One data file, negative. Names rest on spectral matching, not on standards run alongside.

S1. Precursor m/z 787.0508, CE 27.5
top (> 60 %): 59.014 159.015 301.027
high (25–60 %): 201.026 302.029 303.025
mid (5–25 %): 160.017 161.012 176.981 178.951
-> Unknown.

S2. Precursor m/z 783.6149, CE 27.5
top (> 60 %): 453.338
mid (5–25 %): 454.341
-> Not annotated.

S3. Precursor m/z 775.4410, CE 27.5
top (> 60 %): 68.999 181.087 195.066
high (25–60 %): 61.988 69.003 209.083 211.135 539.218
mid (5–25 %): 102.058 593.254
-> Not annotated.

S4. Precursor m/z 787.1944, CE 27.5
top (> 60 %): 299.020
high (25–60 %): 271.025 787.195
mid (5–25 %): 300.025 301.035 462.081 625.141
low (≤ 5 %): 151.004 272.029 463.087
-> Formula C33H40O22, ion [M-H]-. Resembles Quercetin 3-O-beta-D-glucose-7-O-beta-D-gentiobioside (O=c1c(OC2OC(CO)C(O)C(O)C2O)c(-c2ccc(O)c(O)c2)oc2cc(OC3OC(COC4OC(CO)C(O)C(O)C4O)C(O)C(O)C3O)cc(O)c12) but not peak for peak; possibly an isomer. (Flavonoids).
Peak formulas, by exact mass: 787.195: precursor; 301.035: C15H9O7-

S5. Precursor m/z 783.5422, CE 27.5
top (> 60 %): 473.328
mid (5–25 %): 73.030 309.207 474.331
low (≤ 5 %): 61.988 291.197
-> Unknown.

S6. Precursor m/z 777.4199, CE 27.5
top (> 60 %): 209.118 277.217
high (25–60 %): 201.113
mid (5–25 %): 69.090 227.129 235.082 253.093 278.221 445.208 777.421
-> No annotation.

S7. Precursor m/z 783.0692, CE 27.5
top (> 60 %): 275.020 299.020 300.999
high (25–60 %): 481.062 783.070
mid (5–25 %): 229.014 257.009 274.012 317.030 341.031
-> The ion is C34H23O22-. Confidence 1.00.
Peak formulas, by exact mass: 783.070: precursor; 341.031: C17H9O8-; 317.030: C15H9O8-; 275.020: C13H7O7-

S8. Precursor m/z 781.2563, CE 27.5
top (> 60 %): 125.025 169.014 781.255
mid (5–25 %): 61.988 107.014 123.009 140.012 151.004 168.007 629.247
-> The ion is C36H45O19-. Confidence 0.93.
Peak formulas, by exact mass: 781.255: precursor; 629.247: C29H41O15-; 169.014: C7H5O5-; 168.007: C7H4O5-•; 140.012: C6H4O4-•; 125.025: C6H5O3-

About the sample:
Study organism: Callistemon rigidus
MS platform: Q Exactive
Dataset: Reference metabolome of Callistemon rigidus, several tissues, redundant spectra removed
